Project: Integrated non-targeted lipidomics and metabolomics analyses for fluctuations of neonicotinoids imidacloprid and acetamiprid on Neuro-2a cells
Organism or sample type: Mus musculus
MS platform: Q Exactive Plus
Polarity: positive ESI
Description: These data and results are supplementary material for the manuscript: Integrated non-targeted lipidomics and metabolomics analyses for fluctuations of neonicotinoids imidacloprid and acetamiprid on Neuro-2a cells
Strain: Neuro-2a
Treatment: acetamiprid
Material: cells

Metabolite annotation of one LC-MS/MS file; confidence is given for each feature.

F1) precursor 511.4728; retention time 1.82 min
57.0707:68 [C4H9+] 71.0863:100 [C5H11+] 83.0499:4 [C5H7O+] 85.1018:81 [C6H13+] 99.1173:15 [C7H15+] 101.0602:45 [C5H9O2+] 111.0444:34 [C6H7O2+] 113.1328:8 [C8H17+] 127.1484:5 [C9H19+] 129.0548:69 [C6H9O3+] 147.0652:65 [C6H11O4+]
ID: The ion is C32H63O4+. Class: Fatty Acyls.

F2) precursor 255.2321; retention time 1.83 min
57.0707:67 [C4H9+ (loss of C12H22O2)] 69.0706:81 [C5H9+ (loss of C11H22O2)] 71.0863:47 [C5H11+ (loss of C11H20O2)] 81.0706:69 [C6H9+ (loss of C10H22O2)] 83.0861:100 [C6H11+ (loss of C10H20O2)] 85.1019:30 [C6H13+ (loss of C10H18O2)] 95.0861:60 [C7H11+ (loss of C9H20O2)] 97.0652:36 [C6H9O+ (loss of C10H22O)] 97.1016:85 [C7H13+ (loss of C9H18O2)] 98.9849:37 107.0858:28 [C8H11+ (loss of C8H20O2)] 109.1016:46 [C8H13+ (loss of C8H18O2)] 111.1170:29 [C8H15+ (loss of C8H16O2)] 121.1012:43 [C9H13+ (loss of C7H18O2)] 135.1169:54 [C10H15+ (loss of C6H16O2)] 149.1324:33 165.0545:37 219.2101:31 230.9937:48 232.9825:74 236.9401:30 255.2321:30 [precursor]
ID: The ion is C16H31O2+. Class: Fatty Acyls. Possibly formed in the source.

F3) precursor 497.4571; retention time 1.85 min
57.0708:75 [C4H9+] 71.0863:100 [C5H11+] 83.0499:5 [C5H7O+] 85.1019:90 [C6H13+] 99.1174:15 [C7H15+] 101.0602:49 [C5H9O2+] 111.0445:31 [C6H7O2+] 113.1331:7 [C8H17+] 129.0549:72 [C6H9O3+] 147.0653:57 [C6H11O4+]
ID: Ion C31H61O4+; neutral C31H60O4, RDBE 2; structure open.

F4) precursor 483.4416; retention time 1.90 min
57.0708:93 [C4H9+] 71.0863:100 [C5H11+] 85.1018:97 [C6H13+] 86.1052:7 98.1073:10 99.1175:12 [C7H15+] 101.0603:65 [C5H9O2+] 111.0444:50 [C6H7O2+] 119.9596:5 129.0547:83 [C6H9O3+] 136.0616:42 147.0654:54 [C6H11O4+] 403.8087:6
ID: Likely formula C30H58O4 ([M+H]+, ion C30H59O4+). Class: Fatty Acyls.
Candidates for C30H58O4 [M+H]+, with the chance of each: bis(10-methylundecyl) hexanedioate, CC(C)CCCCCCCCCOC(=O)CCCCC(=O)OCCCCCCCCCC(C)C 24%; didodecyl hexanedioate, CCCCCCCCCCCCOC(=O)CCCCC(=O)OCCCCCCCCCCCC 9%; bis(2-ethyldecyl) hexanedioate, CCCCCCCCC(CC)COC(=O)CCCCC(=O)OCC(CC)CCCCCCCC 5%; bis(2-butyloctyl) hexanedioate, CCCCCCC(CCCC)COC(=O)CCCCC(=O)OCC(CCCC)CCCCCC 4%; other 58%

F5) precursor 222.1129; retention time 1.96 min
58.0660:30 [C3H8N+ (loss of C9H8O3)] 59.0738:3 91.0543:5 [C7H7+ (loss of C5H9NO3)] 111.0807:4 [C7H11O+ (loss of C5H5NO2)] 119.0495:54 [C8H7O+ (loss of C4H9NO2)] 120.0528:3 121.0651:3 [C8H9O+ (loss of C4H7NO2)] 135.0442:6 [C8H7O2+ (loss of C4H9NO)] 149.0235:11 [C8H5O3+ (loss of C4H11N)] 163.0392:18 [C9H7O3+ (loss of C3H9N)] 175.1486:3 178.1229:66 [C11H16NO+ (loss of CO2)] 179.1263:7 222.1126:100 [precursor]
ID: The ion is C12H16NO3+.
Candidates for C12H16NO3 [M]+, with the chance of each: C[N+](C)(C)CC(=O)c1ccc(C(=O)O)cc1 (in silico) 9%; C[N+](C)(C)C(C(=O)O)C(=O)c1ccccc1 (in silico) 7%; other 84%

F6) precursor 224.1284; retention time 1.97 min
58.0660:10 [C3H8N+ (loss of C9H10O3)] 60.0816:7 [C3H10N+ (loss of C9H8O3)] 79.0550:5 [C6H7+ (loss of C6H11NO3)] 93.0705:15 [C7H9+ (loss of C5H9NO3)] 121.0651:21 [C8H9O+ (loss of C4H9NO2)] 149.0236:3 165.0549:61 [C9H9O3+ (loss of C3H9N)] 166.0582:5 224.1283:100 [precursor]
ID: The ion is C12H18NO3+.

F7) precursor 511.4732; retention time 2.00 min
57.0708:72 [C4H9+] 71.0864:100 [C5H11+] 72.0898:4 83.0498:5 [C5H7O+] 85.1019:75 [C6H13+] 99.1174:12 [C7H15+] 101.0602:47 [C5H9O2+] 111.0445:37 [C6H7O2+] 113.1332:7 [C8H17+] 129.0549:72 [C6H9O3+] 147.0654:64 [C6H11O4+]
ID: The ion is C32H63O4+. Class: Fatty Acyls.

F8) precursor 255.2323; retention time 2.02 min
57.0708:81 [C4H9+ (loss of C12H22O2)] 69.0707:79 [C5H9+ (loss of C11H22O2)] 71.0863:53 [C5H11+ (loss of C11H20O2)] 81.0705:55 [C6H9+ (loss of C10H22O2)] 83.0862:100 [C6H11+ (loss of C10H20O2)] 85.1017:48 [C6H13+ (loss of C10H18O2)] 95.0861:77 [C7H11+ (loss of C9H20O2)] 97.1018:87 [C7H13+ (loss of C9H18O2)] 98.9847:34 107.0859:37 [C8H11+ (loss of C8H20O2)] 109.1014:56 [C8H13+ (loss of C8H18O2)] 111.1171:30 [C8H15+ (loss of C8H16O2)] 121.1013:48 [C9H13+ (loss of C7H18O2)] 123.1171:30 [C9H15+ (loss of C7H16O2)] 135.1171:55 [C10H15+ (loss of C6H16O2)] 149.1327:41 165.0548:35 230.9278:29 230.9932:51 232.9829:71 236.9407:35 237.9079:28
ID: The ion is C16H31O2+. Class: Fatty Acyls. Possibly formed in the source.

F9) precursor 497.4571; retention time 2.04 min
57.0708:78 [C4H9+] 71.0863:100 [C5H11+] 85.1019:93 [C6H13+] 99.1171:15 [C7H15+] 101.0602:46 [C5H9O2+] 111.0444:40 [C6H7O2+] 113.1330:10 [C8H17+] 129.0548:64 [C6H9O3+] 147.0653:52 [C6H11O4+]
ID: Formula only (level 4): C31H60O4, [M+H]+.

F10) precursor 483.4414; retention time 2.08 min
57.0708:66 [C4H9+] 71.0863:100 [C5H11+] 85.1018:92 [C6H13+] 98.1074:9 99.1174:25 [C7H15+] 101.0603:61 [C5H9O2+] 101.9638:5 111.0442:38 [C6H7O2+] 129.0548:95 [C6H9O3+] 136.0618:43 147.0650:52 [C6H11O4+] 148.0679:6 177.0331:6 305.7618:6 347.9224:4
ID: Likely formula C30H58O4 ([M+H]+, ion C30H59O4+). Class: Fatty Acyls.
Candidates for C30H58O4 [M+H]+, with the chance of each: bis(10-methylundecyl) hexanedioate, CC(C)CCCCCCCCCOC(=O)CCCCC(=O)OCCCCCCCCCC(C)C 24%; didodecyl hexanedioate, CCCCCCCCCCCCOC(=O)CCCCC(=O)OCCCCCCCCCCCC 9%; bis(2-ethyldecyl) hexanedioate, CCCCCCCCC(CC)COC(=O)CCCCC(=O)OCC(CC)CCCCCCCC 5%; bis(2-butyloctyl) hexanedioate, CCCCCCC(CCCC)COC(=O)CCCCC(=O)OCC(CCCC)CCCCCC 4%; other 58%

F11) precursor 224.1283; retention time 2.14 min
58.0660:10 [C3H8N+ (loss of C9H10O3)] 60.0817:6 [C3H10N+ (loss of C9H8O3)] 79.0549:4 [C6H7+ (loss of C6H11NO3)] 93.0704:15 [C7H9+ (loss of C5H9NO3)] 121.0651:21 [C8H9O+ (loss of C4H9NO2)] 165.0549:61 [C9H9O3+ (loss of C3H9N)] 166.0581:5 224.1283:100 [precursor]
ID: The ion is C12H18NO3+.

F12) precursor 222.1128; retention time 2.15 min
58.0660:33 [C3H8N+ (loss of C9H8O3)] 59.0738:3 91.0544:5 [C7H7+ (loss of C5H9NO3)] 111.0809:3 [C7H11O+ (loss of C5H5NO2)] 119.0495:52 [C8H7O+ (loss of C4H9NO2)] 120.0528:4 135.0442:6 [C8H7O2+ (loss of C4H9NO)] 149.0235:10 [C8H5O3+ (loss of C4H11N)] 163.0391:20 [C9H7O3+ (loss of C3H9N)] 178.1228:68 [C11H16NO+ (loss of CO2)] 179.1263:7 222.1126:100 [precursor]
ID: The ion is C12H16NO3+.
Candidates for C12H16NO3 [M]+, with the chance of each: C[N+](C)(C)CC(=O)c1ccc(C(=O)O)cc1 (in silico) 9%; C[N+](C)(C)C(C(=O)O)C(=O)c1ccccc1 (in silico) 7%; other 84%

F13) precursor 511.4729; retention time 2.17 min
57.0708:78 [C4H9+] 71.0863:100 [C5H11+] 83.0497:6 [C5H7O+] 85.1018:83 [C6H13+] 86.1052:4 99.1172:14 [C7H15+] 101.0602:51 [C5H9O2+] 111.0444:33 [C6H7O2+] 113.1327:8 [C8H17+] 127.1484:6 [C9H19+] 129.0549:73 [C6H9O3+] 147.0653:55 [C6H11O4+]
ID: The ion is C32H63O4+.

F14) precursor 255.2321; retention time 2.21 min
57.0707:56 [C4H9+ (loss of C12H22O2)] 68.9187:27 69.0706:77 [C5H9+ (loss of C11H22O2)] 71.0863:48 [C5H11+ (loss of C11H20O2)] 81.0706:55 [C6H9+ (loss of C10H22O2)] 83.0861:100 [C6H11+ (loss of C10H20O2)] 85.1018:32 [C6H13+ (loss of C10H18O2)] 95.0859:58 [C7H11+ (loss of C9H20O2)] 97.0654:29 [C6H9O+ (loss of C10H22O)] 97.1017:68 [C7H13+ (loss of C9H18O2)] 98.9847:31 107.0860:27 [C8H11+ (loss of C8H20O2)] 109.1013:56 [C8H13+ (loss of C8H18O2)] 121.1014:54 [C9H13+ (loss of C7H18O2)] 123.1171:33 [C9H15+ (loss of C7H16O2)] 135.1171:46 [C10H15+ (loss of C6H16O2)] 149.1327:31 195.0657:29 230.9929:50 232.9830:89 236.9405:27 237.9081:27
ID: The ion is C16H31O2+. Class: Fatty Acyls. Possibly formed in the source.

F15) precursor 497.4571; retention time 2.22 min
57.0708:83 [C4H9+] 70.0660:8 71.0863:100 [C5H11+] 84.0814:6 85.1019:99 [C6H13+] 99.1172:19 [C7H15+] 101.0601:56 [C5H9O2+] 111.0445:39 [C6H7O2+] 113.1328:14 [C8H17+] 129.0549:78 [C6H9O3+] 147.0652:54 [C6H11O4+]
ID: Best formula C31H60O4 as [M+H]+; not identified further.

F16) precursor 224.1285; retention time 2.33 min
58.0660:10 [C3H8N+ (loss of C9H10O3)] 60.0817:7 [C3H10N+ (loss of C9H8O3)] 79.0550:4 [C6H7+ (loss of C6H11NO3)] 93.0705:15 [C7H9+ (loss of C5H9NO3)] 119.0496:3 [C8H7O+ (loss of C4H11NO2)] 121.0652:21 [C8H9O+ (loss of C4H9NO2)] 165.0549:62 [C9H9O3+ (loss of C3H9N)] 166.0582:5 224.1284:100 [precursor]
ID: The ion is C12H18NO3+.

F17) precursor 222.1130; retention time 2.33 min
58.0660:21 [C3H8N+ (loss of C9H8O3)] 60.0817:8 [C3H10N+ (loss of C9H6O3)] 84.0815:2 [C5H10N+ (loss of C7H6O3)] 91.0547:3 [C7H7+ (loss of C5H9NO3)] 119.0495:35 [C8H7O+ (loss of C4H9NO2)] 120.0527:3 135.0442:4 [C8H7O2+ (loss of C4H9NO)] 149.0236:6 [C8H5O3+ (loss of C4H11N)] 163.0392:54 [C9H7O3+ (loss of C3H9N)] 163.0754:4 [C10H11O2+ (loss of C2H5NO)] 164.0426:4 178.1230:42 [C11H16NO+ (loss of CO2)] 179.1264:5 222.1127:100 [precursor]
ID: The ion is C12H16NO3+.
Candidates for C12H16NO3 [M]+, with the chance of each: C[N+](C)(C)CC(=O)c1ccc(C(=O)O)cc1 (in silico) 9%; C[N+](C)(C)C(C(=O)O)C(=O)c1ccccc1 (in silico) 7%; other 84%

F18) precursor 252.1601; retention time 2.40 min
58.0653:6 [C3H8N+ (loss of C11H14O3)] 60.0809:9 [C3H10N+ (loss of C11H12O3)] 93.0705:4 [C7H9+ (loss of C7H13NO3)] 95.0863:4 [C7H11+ (loss of C7H11NO3)] 98.9847:18 107.0860:7 [C8H11+ (loss of C6H11NO3)] 121.1015:13 [C9H13+ (loss of C5H9NO3)] 147.0808:6 [C10H11O+ (loss of C4H11NO2)] 149.0964:8 [C10H13O+ (loss of C4H9NO2)] 175.0756:9 [C11H11O2+ (loss of C3H11NO)] 192.0738:5 193.0504:6 193.0863:100 [C11H13O3+ (loss of C3H9N)] 194.0899:10 229.9283:8 252.1607:36 [precursor]
ID: The ion is C14H22NO3+.

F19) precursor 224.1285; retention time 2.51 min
58.0660:11 [C3H8N+ (loss of C9H10O3)] 60.0816:7 [C3H10N+ (loss of C9H8O3)] 79.0549:4 [C6H7+ (loss of C6H11NO3)] 93.0704:16 [C7H9+ (loss of C5H9NO3)] 121.0651:21 [C8H9O+ (loss of C4H9NO2)] 149.0235:3 155.9747:3 165.0548:62 [C9H9O3+ (loss of C3H9N)] 166.0581:5 200.9725:3 224.1283:100 [precursor]
ID: The ion is C12H18NO3+.

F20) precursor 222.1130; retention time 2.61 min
58.0660:38 [C3H8N+ (loss of C9H8O3)] 59.0737:3 60.0816:3 [C3H10N+ (loss of C9H6O3)] 63.0003:3 91.0547:6 [C7H7+ (loss of C5H9NO3)] 98.9846:5 119.0494:50 [C8H7O+ (loss of C4H9NO2)] 119.0859:4 [C9H11+ (loss of C3H5NO3)] 120.0526:3 120.0810:5 [C8H10N+ (loss of C4H6O3)] 135.0442:5 [C8H7O2+ (loss of C4H9NO)] 145.0648:5 [C10H9O+ (loss of C2H7NO2)] 149.0235:10 [C8H5O3+ (loss of C4H11N)] 160.9767:3 163.0391:22 [C9H7O3+ (loss of C3H9N)] 163.0754:71 [C10H11O2+ (loss of C2H5NO)] 164.0790:6 166.0863:5 [C9H12NO2+ (loss of C3H4O)] 178.1228:62 [C11H16NO+ (loss of CO2)] 179.1261:7 222.1128:100 [precursor]
ID: The ion is C12H16NO3+.
Candidates for C12H16NO3 [M]+, with the chance of each: C[N+](C)(C)CC(=O)c1ccc(C(=O)O)cc1 (in silico) 9%; C[N+](C)(C)C(C(=O)O)C(=O)c1ccccc1 (in silico) 7%; other 84%

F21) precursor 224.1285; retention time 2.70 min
58.0660:9 [C3H8N+ (loss of C9H10O3)] 59.0500:3 [C3H7O+ (loss of C9H11NO2)] 60.0816:6 [C3H10N+ (loss of C9H8O3)] 79.0549:4 [C6H7+ (loss of C6H11NO3)] 89.0603:7 93.0705:16 [C7H9+ (loss of C5H9NO3)] 121.0651:22 [C8H9O+ (loss of C4H9NO2)] 149.0236:3 155.9748:4 165.0549:62 [C9H9O3+ (loss of C3H9N)] 166.0579:5 177.9568:3 200.9727:3 224.1283:100 [precursor]
ID: The ion is C12H18NO3+.

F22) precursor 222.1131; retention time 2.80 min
58.0660:33 [C3H8N+ (loss of C9H8O3)] 59.0738:3 60.0817:8 [C3H10N+ (loss of C9H6O3)] 91.0548:6 [C7H7+ (loss of C5H9NO3)] 119.0496:50 [C8H7O+ (loss of C4H9NO2)] 120.0530:4 135.0444:6 [C8H7O2+ (loss of C4H9NO)] 149.0236:9 [C8H5O3+ (loss of C4H11N)] 163.0393:22 [C9H7O3+ (loss of C3H9N)] 163.0756:50 [C10H11O2+ (loss of C2H5NO)] 164.0791:5 174.9852:3 178.1230:66 [C11H16NO+ (loss of CO2)] 179.1263:7 198.0015:3 222.1130:100 [precursor]
ID: The ion is C12H16NO3+.
Candidates for C12H16NO3 [M]+, with the chance of each: C[N+](C)(C)CC(=O)c1ccc(C(=O)O)cc1 (in silico) 9%; C[N+](C)(C)C(C(=O)O)C(=O)c1ccccc1 (in silico) 7%; other 84%

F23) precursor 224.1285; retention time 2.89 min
58.0660:10 [C3H8N+ (loss of C9H10O3)] 60.0817:6 [C3H10N+ (loss of C9H8O3)] 79.0550:5 [C6H7+ (loss of C6H11NO3)] 93.0705:15 [C7H9+ (loss of C5H9NO3)] 121.0652:21 [C8H9O+ (loss of C4H9NO2)] 149.0235:3 155.9748:4 165.0550:60 [C9H9O3+ (loss of C3H9N)] 166.0583:5 177.9567:4 200.9728:4 224.1285:100 [precursor]
ID: The ion is C12H18NO3+.

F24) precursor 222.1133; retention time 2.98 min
58.0660:30 [C3H8N+ (loss of C9H8O3)] 59.0738:3 91.0547:5 [C7H7+ (loss of C5H9NO3)] 119.0495:50 [C8H7O+ (loss of C4H9NO2)] 120.0528:3 121.0652:3 [C8H9O+ (loss of C4H7NO2)] 135.0442:5 [C8H7O2+ (loss of C4H9NO)] 149.0236:10 [C8H5O3+ (loss of C4H11N)] 163.0391:21 [C9H7O3+ (loss of C3H9N)] 163.0754:5 [C10H11O2+ (loss of C2H5NO)] 174.9855:3 178.1229:67 [C11H16NO+ (loss of CO2)] 179.1262:7 198.0006:3 222.1126:100 [precursor]
ID: The ion is C12H16NO3+.
Candidates for C12H16NO3 [M]+, with the chance of each: C[N+](C)(C)CC(=O)c1ccc(C(=O)O)cc1 (in silico) 9%; C[N+](C)(C)C(C(=O)O)C(=O)c1ccccc1 (in silico) 7%; other 84%

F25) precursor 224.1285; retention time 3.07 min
58.0660:9 [C3H8N+ (loss of C9H10O3)] 60.0817:6 [C3H10N+ (loss of C9H8O3)] 79.0550:5 [C6H7+ (loss of C6H11NO3)] 93.0705:15 [C7H9+ (loss of C5H9NO3)] 121.0652:22 [C8H9O+ (loss of C4H9NO2)] 149.0234:3 155.9748:5 165.0549:61 [C9H9O3+ (loss of C3H9N)] 166.0581:6 177.9567:4 200.9727:5 224.1283:100 [precursor]
ID: The ion is C12H18NO3+.
